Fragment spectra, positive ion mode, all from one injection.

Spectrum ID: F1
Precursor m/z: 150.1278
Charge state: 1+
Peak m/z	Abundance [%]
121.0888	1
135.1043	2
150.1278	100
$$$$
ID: The ion is C10H16N+. Estimated probability 1.00. tR 3 s. Collision energy 35.
Fragment ions: 121.0888 = C8H11N+•; 135.1043 = C9H13N+•; 150.1278 = C10H16N+ (precursor)

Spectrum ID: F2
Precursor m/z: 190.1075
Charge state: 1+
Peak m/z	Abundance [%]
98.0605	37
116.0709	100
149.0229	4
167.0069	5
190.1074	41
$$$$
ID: The ion is C8H16NO4+. Estimated probability 1.00. tR 6 s. Collision energy 35.
Fragment ions: 98.0605 = C5H8NO+ (loss of C3H8O3); 116.0709 = C5H10NO2+ (loss of C3H6O2); 190.1074 = C8H16NO4+ (precursor)

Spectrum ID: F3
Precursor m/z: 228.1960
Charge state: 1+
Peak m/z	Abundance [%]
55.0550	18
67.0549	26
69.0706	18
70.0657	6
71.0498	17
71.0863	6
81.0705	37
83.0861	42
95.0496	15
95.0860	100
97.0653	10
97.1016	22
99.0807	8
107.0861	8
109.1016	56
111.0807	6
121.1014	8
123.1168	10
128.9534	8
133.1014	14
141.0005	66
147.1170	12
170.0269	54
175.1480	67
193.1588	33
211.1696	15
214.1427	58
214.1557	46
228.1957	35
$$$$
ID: The ion is C13H26NO2+. Estimated probability 1.00. tR 7 s. Collision energy 35.
Fragment ions: 55.0550 = C4H7+; 67.0549 = C5H7+; 69.0706 = C5H9+; 70.0657 = C4H8N+; 71.0498 = C4H7O+; 71.0863 = C5H11+; 81.0705 = C6H9+; 83.0861 = C6H11+; 95.0496 = C6H7O+; 95.0860 = C7H11+; 97.0653 = C6H9O+; 97.1016 = C7H13+; 99.0807 = C6H11O+; 107.0861 = C8H11+; 109.1016 = C8H13+; 111.0807 = C7H11O+; 121.1014 = C9H13+; 123.1168 = C9H15+; 133.1014 = C10H13+ (loss of C3H13NO2); 147.1170 = C11H15+ (loss of C2H11NO2); 175.1480 = C13H19+ (loss of 2 H2O + NH3); 193.1588 = C13H21O+ (loss of H2O + NH3); 211.1696 = C13H23O2+ (loss of NH3); 228.1957 = C13H26NO2+ (precursor)

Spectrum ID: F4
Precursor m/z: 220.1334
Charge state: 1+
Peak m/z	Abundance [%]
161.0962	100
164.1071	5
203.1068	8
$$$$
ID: The ion is C13H18NO2+. Estimated probability 0.98. tR 8 s. Collision energy 35.
Fragment ions: 161.0962 = C11H13O+ (loss of C2H5NO); 164.1071 = C10H14NO+ (loss of C3H4O); 203.1068 = C13H15O2+ (loss of NH3)

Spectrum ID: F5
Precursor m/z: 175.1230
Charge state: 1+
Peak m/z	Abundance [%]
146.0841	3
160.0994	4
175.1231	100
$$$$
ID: Ion C11H15N2+, likely [M+H]+ of C11H14N2; structure open. Estimated probability 0.91. tR 10 s. Collision energy 35.
Fragment ions: 146.0841 = C9H10N2+•; 160.0994 = C10H12N2+•; 175.1231 = C11H15N2+ (precursor)

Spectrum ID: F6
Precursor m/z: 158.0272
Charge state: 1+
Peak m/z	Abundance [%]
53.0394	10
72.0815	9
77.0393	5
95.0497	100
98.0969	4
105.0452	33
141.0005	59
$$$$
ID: C6H7NO2S, seen as [M+H]+. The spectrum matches Benzenesulfonamide, c1cccc(S(=N)(=O)O)c1 (MSI level 2). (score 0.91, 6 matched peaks). tR 10 s. Collision energy 35.
Fragment ions: 53.0394 = C4H5+; 77.0393 = C6H5+ phenyl; 95.0497 = C6H7O+ (loss of HNOS); 141.0005 = C6H5O2S+ (loss of NH3)

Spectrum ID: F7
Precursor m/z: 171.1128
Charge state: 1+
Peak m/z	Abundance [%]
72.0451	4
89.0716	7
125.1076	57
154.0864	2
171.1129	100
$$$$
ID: Ion C8H15N2O2+, likely [M+H]+ of C8H14N2O2; structure open. Estimated probability 0.85. tR 13 s. Collision energy 35.
Fragment ions: 72.0451 = C3H6NO+ (loss of C5H9NO); 89.0716 = C3H9N2O+ (loss of C5H6O); 125.1076 = C7H13N2+ (loss of CH2O2); 154.0864 = C8H12NO2+ (loss of NH3); 171.1129 = C8H15N2O2+ (precursor)

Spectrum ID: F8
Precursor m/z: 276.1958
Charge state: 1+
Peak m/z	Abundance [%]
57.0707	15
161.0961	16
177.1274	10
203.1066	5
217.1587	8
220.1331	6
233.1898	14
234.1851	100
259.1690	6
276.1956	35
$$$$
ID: The ion is C17H26NO2+. Estimated probability 0.93. tR 14 s. Collision energy 35.
Fragment ions: 57.0707 = C4H9+; 161.0961 = C11H13O+; 177.1274 = C12H17O+ (loss of C5H9NO); 203.1066 = C13H15O2+ (loss of C4H11N); 217.1587 = C15H21O+ (loss of C2H5NO); 220.1331 = C13H18NO2+ (loss of C4H8); 233.1898 = C16H25O+ (loss of HNCO); 234.1851 = C15H24NO+ (loss of C2H2O); 276.1956 = C17H26NO2+ (precursor)
Candidates for C17H25NO2 [M+H]+, with the chance of each: CC(C)(C)c1cc(C2CC(=O)N2)cc(C(C)(C)C)c1O (in silico), p=0.10; 3-(3,5-ditert-butyl-2-hydroxyphenyl)prop-2-enamide, CC(C)(C)c1cc(C=CC(N)=O)c(O)c(C(C)(C)C)c1, p=0.03; other, p=0.87

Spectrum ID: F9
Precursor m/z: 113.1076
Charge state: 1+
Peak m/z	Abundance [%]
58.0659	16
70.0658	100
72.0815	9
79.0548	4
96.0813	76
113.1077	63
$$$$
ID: Ion C6H13N2+, likely [M+H]+ of C6H12N2; structure open. Estimated probability 0.96. tR 15 s. Collision energy 35.
Fragment ions: 58.0659 = C3H8N+ (loss of C3H5N); 70.0658 = C4H8N+ (loss of C2H5N); 72.0815 = C4H10N+ (loss of C2H3N); 96.0813 = C6H10N+ (loss of NH3); 113.1077 = C6H13N2+ (precursor)

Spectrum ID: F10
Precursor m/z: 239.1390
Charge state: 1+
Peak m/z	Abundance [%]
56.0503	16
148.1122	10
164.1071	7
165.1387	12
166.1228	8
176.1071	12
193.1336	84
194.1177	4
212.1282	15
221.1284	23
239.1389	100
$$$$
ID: The ion is C12H19N2O3+. Likely class: Carboxylic acids and derivatives. Estimated probability 0.98. tR 16 s. Collision energy 35.
Fragment ions: 56.0503 = C3H6N+; 148.1122 = C10H14N+ (loss of C2H5NO3); 164.1071 = C10H14NO+ (loss of C2H5NO2); 165.1387 = C10H17N2+ (loss of C2H2O3); 166.1228 = C10H16NO+ (loss of C2H3NO2); 176.1071 = C11H14NO+ (loss of CH5NO2); 193.1336 = C11H17N2O+ (loss of CH2O2); 194.1177 = C11H16NO2+ (loss of CH3NO); 212.1282 = C11H18NO3+ (loss of HCN); 221.1284 = C12H17N2O2+ (loss of H2O); 239.1389 = C12H19N2O3+ (precursor)

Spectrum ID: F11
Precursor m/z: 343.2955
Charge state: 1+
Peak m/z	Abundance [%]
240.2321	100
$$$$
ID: C19H39N2O3, seen as [M]+. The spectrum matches Lauramidopropyl betaine, O=C(O)C[N+](C)(C)CCCNC(=O)CCCCCCCCCCC (MSI level 2). The spectrum does not place double bonds or branches. tR 21 s. Collision energy 35.
Fragment ions: 240.2321 = C15H30NO+

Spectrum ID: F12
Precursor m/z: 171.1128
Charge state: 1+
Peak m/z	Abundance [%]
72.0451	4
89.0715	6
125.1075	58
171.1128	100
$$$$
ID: The ion is C8H15N2O2+. Estimated probability 0.99. tR 26 s. Collision energy 35.
Fragment ions: 72.0451 = C3H6NO+ (loss of C5H9NO); 89.0715 = C3H9N2O+ (loss of C5H6O); 125.1075 = C7H13N2+ (loss of CH2O2); 171.1128 = C8H15N2O2+ (precursor)

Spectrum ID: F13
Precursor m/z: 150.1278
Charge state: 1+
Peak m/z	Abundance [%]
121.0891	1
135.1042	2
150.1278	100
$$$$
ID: The ion is C10H16N+. Estimated probability 1.00. tR 26 s. Collision energy 35.
Fragment ions: 121.0891 = C8H11N+•; 135.1042 = C9H13N+•; 150.1278 = C10H16N+ (precursor)

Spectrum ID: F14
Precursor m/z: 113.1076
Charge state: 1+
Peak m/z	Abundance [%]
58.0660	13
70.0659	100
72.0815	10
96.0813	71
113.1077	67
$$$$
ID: Ion C6H13N2+, likely [M+H]+ of C6H12N2; structure open. Estimated probability 0.96. tR 27 s. Collision energy 35.
Fragment ions: 58.0660 = C3H8N+ (loss of C3H5N); 70.0659 = C4H8N+ (loss of C2H5N); 72.0815 = C4H10N+ (loss of C2H3N); 96.0813 = C6H10N+ (loss of NH3); 113.1077 = C6H13N2+ (precursor)

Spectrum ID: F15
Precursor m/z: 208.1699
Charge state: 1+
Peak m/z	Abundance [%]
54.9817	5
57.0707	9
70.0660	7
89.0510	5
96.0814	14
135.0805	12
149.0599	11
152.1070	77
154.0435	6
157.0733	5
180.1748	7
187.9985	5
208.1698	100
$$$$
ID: The ion is C13H22NO+. Estimated probability 0.98. tR 27 s. Collision energy 35.
Fragment ions: 57.0707 = C4H9+; 70.0660 = C4H8N+; 96.0814 = C6H10N+; 135.0805 = C9H11O+ (loss of C4H11N); 152.1070 = C9H14NO+ (loss of C4H8); 180.1748 = C12H22N+ (loss of CO); 208.1698 = C13H22NO+ (precursor)
Candidates for C13H21NO [M+H]+, with the chance of each: 4-[2-(tert-butylamino)ethyl]-2-methylphenol, Cc1cc(CCNC(C)(C)C)ccc1O, p=0.13; 4-[3-(tert-butylamino)propyl]phenol, CC(C)(C)NCCCc1ccc(O)cc1, p=0.06; other, p=0.81

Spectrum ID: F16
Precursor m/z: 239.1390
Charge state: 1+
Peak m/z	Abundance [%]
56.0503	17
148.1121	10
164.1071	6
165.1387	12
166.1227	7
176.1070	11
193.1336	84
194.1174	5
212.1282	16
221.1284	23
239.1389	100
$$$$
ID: The ion is C12H19N2O3+. Estimated probability 0.98. tR 28 s. Collision energy 35.
Fragment ions: 56.0503 = C3H6N+; 148.1121 = C10H14N+ (loss of C2H5NO3); 164.1071 = C10H14NO+ (loss of C2H5NO2); 165.1387 = C10H17N2+ (loss of C2H2O3); 166.1227 = C10H16NO+ (loss of C2H3NO2); 176.1070 = C11H14NO+ (loss of CH5NO2); 193.1336 = C11H17N2O+ (loss of CH2O2); 194.1174 = C11H16NO2+ (loss of CH3NO); 212.1282 = C11H18NO3+ (loss of HCN); 221.1284 = C12H17N2O2+ (loss of H2O); 239.1389 = C12H19N2O3+ (precursor)

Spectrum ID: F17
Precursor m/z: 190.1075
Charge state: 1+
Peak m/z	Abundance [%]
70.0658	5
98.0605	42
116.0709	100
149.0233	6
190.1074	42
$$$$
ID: The ion is C8H16NO4+. Likely class: Carboxylic acids and derivatives. Estimated probability 1.00. tR 31 s. Collision energy 35.
Fragment ions: 70.0658 = C4H8N+; 98.0605 = C5H8NO+ (loss of C3H8O3); 116.0709 = C5H10NO2+ (loss of C3H6O2); 190.1074 = C8H16NO4+ (precursor)

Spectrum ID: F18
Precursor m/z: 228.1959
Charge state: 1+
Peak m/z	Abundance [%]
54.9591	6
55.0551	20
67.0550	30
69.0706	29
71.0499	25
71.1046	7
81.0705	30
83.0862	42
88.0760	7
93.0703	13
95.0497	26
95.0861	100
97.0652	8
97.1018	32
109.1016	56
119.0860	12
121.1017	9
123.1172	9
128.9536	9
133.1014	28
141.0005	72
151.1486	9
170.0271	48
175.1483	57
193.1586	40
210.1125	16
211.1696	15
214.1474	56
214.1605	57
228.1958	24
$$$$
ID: The ion is C13H26NO2+. Estimated probability 1.00. tR 31 s. Collision energy 35.
Fragment ions: 55.0551 = C4H7+; 67.0550 = C5H7+; 69.0706 = C5H9+; 71.0499 = C4H7O+; 81.0705 = C6H9+; 83.0862 = C6H11+; 88.0760 = C4H10NO+; 93.0703 = C7H9+; 95.0497 = C6H7O+; 95.0861 = C7H11+; 97.0652 = C6H9O+; 97.1018 = C7H13+; 109.1016 = C8H13+; 119.0860 = C9H11+; 121.1017 = C9H13+; 123.1172 = C9H15+; 133.1014 = C10H13+ (loss of C3H13NO2); 151.1486 = C11H19+ (loss of C2H7NO2); 175.1483 = C13H19+ (loss of 2 H2O + NH3); 193.1586 = C13H21O+ (loss of H2O + NH3); 211.1696 = C13H23O2+ (loss of NH3); 228.1958 = C13H26NO2+ (precursor)

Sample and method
MS platform: Q Exactive
Run details: material: marine particulate matter on filter; time: 12 hours; dose: 90 nM; setting: Puget Sound seawater, 8 m depth, summer; method: HILIC positive mode DDA; treatment: 13C7,15N-labelled homarine; latitude and longitude as deposited: 48.15 N, 123.01 W
Project: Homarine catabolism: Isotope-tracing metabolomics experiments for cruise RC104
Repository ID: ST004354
